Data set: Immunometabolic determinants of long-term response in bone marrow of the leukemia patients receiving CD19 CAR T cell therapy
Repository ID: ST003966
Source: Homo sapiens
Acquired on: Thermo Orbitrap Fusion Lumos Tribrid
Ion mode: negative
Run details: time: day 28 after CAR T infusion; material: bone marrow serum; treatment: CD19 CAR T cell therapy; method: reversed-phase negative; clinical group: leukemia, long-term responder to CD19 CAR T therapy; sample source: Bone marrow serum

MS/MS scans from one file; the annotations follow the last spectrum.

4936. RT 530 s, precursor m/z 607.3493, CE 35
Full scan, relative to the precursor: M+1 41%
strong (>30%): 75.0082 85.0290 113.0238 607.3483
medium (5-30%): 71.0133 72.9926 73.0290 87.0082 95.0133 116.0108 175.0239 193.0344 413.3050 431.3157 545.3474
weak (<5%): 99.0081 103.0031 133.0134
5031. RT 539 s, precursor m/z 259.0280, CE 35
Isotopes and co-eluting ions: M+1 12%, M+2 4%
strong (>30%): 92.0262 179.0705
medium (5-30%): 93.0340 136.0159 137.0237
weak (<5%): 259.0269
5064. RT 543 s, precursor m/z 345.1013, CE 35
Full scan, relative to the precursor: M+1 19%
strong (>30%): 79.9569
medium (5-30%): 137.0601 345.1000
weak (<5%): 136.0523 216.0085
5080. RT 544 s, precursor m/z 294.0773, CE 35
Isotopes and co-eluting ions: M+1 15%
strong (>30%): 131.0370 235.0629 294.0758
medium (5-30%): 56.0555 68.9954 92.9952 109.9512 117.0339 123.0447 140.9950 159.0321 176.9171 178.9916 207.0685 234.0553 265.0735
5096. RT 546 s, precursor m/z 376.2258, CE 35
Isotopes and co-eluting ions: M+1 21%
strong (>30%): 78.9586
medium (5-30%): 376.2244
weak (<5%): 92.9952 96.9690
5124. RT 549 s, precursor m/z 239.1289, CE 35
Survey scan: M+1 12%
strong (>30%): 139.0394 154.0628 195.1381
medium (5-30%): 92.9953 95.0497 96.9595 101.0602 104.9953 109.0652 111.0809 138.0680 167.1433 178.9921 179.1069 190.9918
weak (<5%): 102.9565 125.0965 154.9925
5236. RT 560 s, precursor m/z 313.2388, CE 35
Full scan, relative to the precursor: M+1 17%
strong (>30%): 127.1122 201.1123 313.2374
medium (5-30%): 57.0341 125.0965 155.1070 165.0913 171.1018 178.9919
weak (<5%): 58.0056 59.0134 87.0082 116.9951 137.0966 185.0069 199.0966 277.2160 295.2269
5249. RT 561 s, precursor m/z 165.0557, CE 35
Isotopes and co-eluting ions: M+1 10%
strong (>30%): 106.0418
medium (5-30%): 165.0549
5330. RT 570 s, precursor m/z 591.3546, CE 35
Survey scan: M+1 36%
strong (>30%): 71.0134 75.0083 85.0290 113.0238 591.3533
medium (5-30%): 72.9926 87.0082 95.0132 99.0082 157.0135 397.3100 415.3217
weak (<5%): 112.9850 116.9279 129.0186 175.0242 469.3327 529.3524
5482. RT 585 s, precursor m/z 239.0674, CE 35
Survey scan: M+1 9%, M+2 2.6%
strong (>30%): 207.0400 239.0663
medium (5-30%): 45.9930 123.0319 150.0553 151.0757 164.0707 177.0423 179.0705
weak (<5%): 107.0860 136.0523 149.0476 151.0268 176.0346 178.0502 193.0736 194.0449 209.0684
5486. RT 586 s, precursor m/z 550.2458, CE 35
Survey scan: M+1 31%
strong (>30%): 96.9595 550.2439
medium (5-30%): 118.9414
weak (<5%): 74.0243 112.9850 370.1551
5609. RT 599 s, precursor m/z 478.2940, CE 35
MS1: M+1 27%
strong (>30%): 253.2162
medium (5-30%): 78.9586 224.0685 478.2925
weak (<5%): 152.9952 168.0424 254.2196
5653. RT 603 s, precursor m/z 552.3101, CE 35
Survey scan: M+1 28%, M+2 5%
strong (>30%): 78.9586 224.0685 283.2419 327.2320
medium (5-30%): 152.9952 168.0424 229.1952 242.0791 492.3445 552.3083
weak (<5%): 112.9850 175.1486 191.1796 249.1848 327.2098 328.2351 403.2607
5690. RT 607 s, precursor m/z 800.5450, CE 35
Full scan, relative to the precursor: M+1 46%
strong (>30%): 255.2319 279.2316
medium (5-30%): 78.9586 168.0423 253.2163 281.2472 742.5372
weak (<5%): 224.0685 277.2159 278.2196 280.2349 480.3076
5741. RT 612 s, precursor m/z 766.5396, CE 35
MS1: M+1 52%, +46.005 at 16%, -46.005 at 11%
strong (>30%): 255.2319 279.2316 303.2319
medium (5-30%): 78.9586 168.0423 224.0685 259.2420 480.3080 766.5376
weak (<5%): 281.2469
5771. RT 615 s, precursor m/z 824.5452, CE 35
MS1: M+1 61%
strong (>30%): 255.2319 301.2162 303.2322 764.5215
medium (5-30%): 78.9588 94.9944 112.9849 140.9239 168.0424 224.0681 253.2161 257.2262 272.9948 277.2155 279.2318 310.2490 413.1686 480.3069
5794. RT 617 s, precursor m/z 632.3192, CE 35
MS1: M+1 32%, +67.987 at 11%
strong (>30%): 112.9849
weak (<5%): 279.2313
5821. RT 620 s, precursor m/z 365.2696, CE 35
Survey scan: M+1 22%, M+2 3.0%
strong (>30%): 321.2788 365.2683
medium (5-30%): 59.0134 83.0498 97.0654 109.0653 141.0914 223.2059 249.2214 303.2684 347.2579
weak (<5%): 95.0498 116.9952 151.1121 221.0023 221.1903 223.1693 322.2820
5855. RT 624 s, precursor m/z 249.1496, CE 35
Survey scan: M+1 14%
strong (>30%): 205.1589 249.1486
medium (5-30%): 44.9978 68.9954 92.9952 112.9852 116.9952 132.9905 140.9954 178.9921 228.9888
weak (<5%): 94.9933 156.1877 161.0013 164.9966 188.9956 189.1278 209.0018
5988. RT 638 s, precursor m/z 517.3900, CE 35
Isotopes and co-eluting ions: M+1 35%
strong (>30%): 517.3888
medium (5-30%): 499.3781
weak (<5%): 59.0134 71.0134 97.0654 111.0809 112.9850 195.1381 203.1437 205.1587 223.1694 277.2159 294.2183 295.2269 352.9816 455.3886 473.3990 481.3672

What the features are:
4936 (607.3493): Likely formula C33H52O10 ([M-H]-, ion C33H51O10-).
Peak formulas, by exact mass: 607.3483 C33H51O10- (precursor); 431.3157 C27H43O4-; 413.3050 C27H41O3-; 193.0344 C6H9O7-; 175.0239 C6H7O6-; 133.0134 C4H5O5-; 113.0238 C5H5O3-; 103.0031 C3H3O4-; 99.0081 C4H3O3-; 95.0133 C5H3O2-; 87.0082 C3H3O3-; 85.0290 C4H5O2-; 75.0082 C2H3O3-; 73.0290 C3H5O2-; 72.9926 C2HO3-; 71.0133 C3H3O2-
5031 (259.0280): Likely formula C10H12O6S ([M-H]-, ion C10H11O6S-). Confidence 0.99.
Peak formulas, by exact mass: 259.0269 C10H11O6S- (precursor); 179.0705 C10H11O3-; 137.0237 C7H5O3-; 136.0159 C7H4O3-•; 93.0340 C6H5O-; 92.0262 C6H4O-•
Possible structures for C10H12O6S [M-H]- (probability): propyl 4-hydroxybenzoate sulfate, CCCOC(=O)c1ccc(OS(=O)(=O)O)cc1: 51%; something else: 49%
5064 (345.1013): Likely formula C15H22O7S ([M-H]-, ion C15H21O7S-). Class: Organic sulfuric acids and derivatives.
Peak formulas, by exact mass: 345.1000 C15H21O7S- (precursor); 137.0601 C8H9O2-
Possible structures for C15H22O7S [M-H]- (probability): Cc1cc(OS(=O)(=O)O)c(C)cc1OCCCC(C)(C)C(=O)O (in silico): 11%; something else: 89%
5080 (294.0773): Tentative composition C17H12NO4-. Confidence 0.85.
Peak formulas, by exact mass: 294.0758 C17H12NO4- (precursor); 235.0629 C15H9NO2-•; 234.0553 C15H8NO2-; 207.0685 C14H9NO-•; 159.0321 C9H5NO2-•; 131.0370 C8H5NO-•; 123.0447 C7H7O2-; 117.0339 C8H5O-
5096 (376.2258): Likely formula C18H36NO5P ([M-H]-, ion C18H35NO5P-). Class: Organic phosphoric acids and derivatives. Confidence 0.98.
Peak formulas, by exact mass: 376.2244 C18H35NO5P- (precursor); 78.9586 O3P-
5124 (239.1289): Likely formula C13H20O4 ([M-H]-, ion C13H19O4-).
Peak formulas, by exact mass: 195.1381 C12H19O2-; 179.1069 C11H15O2-; 167.1433 C11H19O-; 154.0628 C8H10O3-•; 139.0394 C7H7O3-; 138.0680 C8H10O2-•; 125.0965 C8H13O-; 111.0809 C7H11O-; 109.0652 C7H9O-; 101.0602 C5H9O2-; 95.0497 C6H7O-
5236 (313.2388): C18H34O4, [M-H]-: FA 18:1;O2 or an isomer (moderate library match). Only the carbons, unsaturation and extra oxygens of the chain are known.
Peak formulas, by exact mass: 313.2374 C18H33O4- (precursor); 295.2269 C18H31O3-; 277.2160 C18H29O2-; 201.1123 C10H17O4-; 199.0966 C10H15O4-; 171.1018 C9H15O3-; 165.0913 C10H13O2-; 155.1070 C9H15O2-; 127.1122 C8H15O-; 125.0965 C8H13O-
5249 (165.0557): Composition C9H9O3-; not identified further. Confidence 1.00.
Peak formulas, by exact mass: 165.0549 C9H9O3- (precursor); 106.0418 C7H6O-•
5330 (591.3546): Level 3: related to the [M-H]- ion of Olean-12-en-28-oic acid, 3-(beta-D-glucopyranuronosyloxy)-23-hydroxy-, (3beta,5xi,9xi,18xi)-, CC1(C)CCC2(C(=O)O)CCC3(C)C(=CCC4C5(C)CCC(OC6OC(C(=O)O)C(O)C(O)C6O)C(C)(CO)C5CCC43C)C2C1, with -C3H4O (-56.0262 Da). So [M-H]- of C33H52O9. The scaffold is a hypothesis.
Peak formulas, by exact mass: 591.3533 C33H51O9- (precursor); 397.3100 C27H41O2-; 175.0242 C6H7O6-; 157.0135 C6H5O5-; 129.0186 C5H5O4-; 113.0238 C5H5O3-; 99.0082 C4H3O3-; 95.0132 C5H3O2-; 87.0082 C3H3O3-; 85.0290 C4H5O2-; 75.0083 C2H3O3-; 72.9926 C2HO3-; 71.0134 C3H3O2-
5482 (239.0674): Composition C10H11N2O5-; not identified further.
Peak formulas, by exact mass: 239.0663 C10H11N2O5- (precursor); 207.0400 C9H7N2O4-; 194.0449 C9H8NO4-; 178.0502 C9H8NO3-; 177.0423 C9H7NO3-•; 176.0346 C9H6NO3-; 164.0707 C9H10NO2-; 151.0757 C9H11O2-; 150.0553 C8H8NO2-; 123.0319 C6H5NO2-•; 107.0860 C8H11-
5486 (550.2458): Likely formula C26H43NO8S ([M+Na-2H]-, ion C26H41NNaO8S-). Class: Steroids and steroid derivatives. Another ion of the same compound would help confirm this. Confidence 0.92.
Peak formulas, by exact mass: 550.2439 C26H41NNaO8S- (precursor); 96.9595 HO4S-
5609 (478.2940): Likely formula C23H46NO7P ([M-H]-, ion C23H45NO7P-). Class: Glycerophospholipids. Confidence 0.99.
Peak formulas, by exact mass: 478.2925 C23H45NO7P- (precursor); 253.2162 C16H29O2-; 224.0685 C7H15NO5P-; 78.9586 O3P-
Possible structures for C23H46NO7P [M-H]- (probability): CCCCCCC=CCCCCCCCC(=O)OCC(O)COP(=O)(O)OCCN(C)C (in silico): 15%; something else: 85%
5653 (552.3101): Composition C29H47NO7P-; not identified further. Class: Glycerophospholipids. Confidence 0.97.
Peak formulas, by exact mass: 552.3083 C29H47NO7P- (precursor); 327.2320 C22H31O2-; 283.2419 C21H31-; 242.0791 C7H17NO6P-; 229.1952 C17H25-; 224.0685 C7H15NO5P-; 191.1796 C14H23-; 168.0424 C4H11NO4P-; 152.9952 C3H6O5P-; 78.9586 O3P-
5690 (800.5450): Likely formula C42H78NO8P ([M+HCOO]-, ion C43H79NO10P-). Class: Glycerophospholipids. Confidence 0.93.
Peak formulas, by exact mass: 742.5372 C41H77NO8P-; 281.2472 C18H33O2-; 279.2316 C18H31O2-; 255.2319 C16H31O2-; 253.2163 C16H29O2-; 168.0423 C4H11NO4P-; 78.9586 O3P-
5741 (766.5396): Composition C43H77NO8P-; not identified further. Class: Glycerophospholipids. Confidence 1.00.
Peak formulas, by exact mass: 766.5376 C43H77NO8P- (precursor); 480.3080 C23H47NO7P-; 303.2319 C20H31O2-; 279.2316 C18H31O2-; 259.2420 C19H31-; 255.2319 C16H31O2-; 224.0685 C7H15NO5P-; 168.0423 C4H11NO4P-; 78.9586 O3P-
5771 (824.5452): phosphatidylcholine; PC 16:0_20:5; C44H78NO8P; [M+HCOO]-.
Peak formulas, by exact mass: 764.5215 C43H75NO8P-; 480.3069 C23H47NO7P-; 303.2322 C20H31O2-; 301.2162 C20H29O2-; 279.2318 C18H31O2-; 277.2155 C18H29O2-; 257.2262 C19H29-; 255.2319 C16H31O2-; 253.2161 C16H29O2-; 224.0681 C7H15NO5P-; 168.0424 C4H11NO4P-; 78.9588 O3P-
5794 (632.3192): Composition C28H52NNaO11P-; not identified further. Another ion of the same compound would help confirm this. Confidence 0.96.
Peak formulas, by exact mass: 112.9849 C2H2NaO4-
5821 (365.2696): Likely formula C22H38O4 ([M-H]-, ion C22H37O4-). Confidence 0.99.
Peak formulas, by exact mass: 365.2683 C22H37O4- (precursor); 347.2579 C22H35O3-; 321.2788 C21H37O2-; 303.2684 C21H35O-; 249.2214 C17H29O-; 223.2059 C15H27O-; 223.1693 C14H23O2-; 151.1121 C10H15O-; 141.0914 C8H13O2-; 109.0653 C7H9O-; 97.0654 C6H9O-; 83.0498 C5H7O-; 59.0134 C2H3O2-
5855 (249.1496): Likely formula C15H22O3 ([M-H]-, ion C15H21O3-).
Peak formulas, by exact mass: 249.1486 C15H21O3- (precursor); 205.1589 C14H21O-; 189.1278 C13H17O-; 44.9978 CHO2-
5988 (517.3900): Likely formula C32H54O5 ([M-H]-, ion C32H53O5-).
Peak formulas, by exact mass: 517.3888 C32H53O5- (precursor); 499.3781 C32H51O4-; 481.3672 C32H49O3-; 473.3990 C31H53O3-; 295.2269 C18H31O3-; 294.2183 C18H30O3-•; 277.2159 C18H29O2-; 223.1694 C14H23O2-; 205.1587 C14H21O-; 203.1437 C14H19O-; 195.1381 C12H19O2-; 111.0809 C7H11O-; 97.0654 C6H9O-; 71.0134 C3H3O2-; 59.0134 C2H3O2-
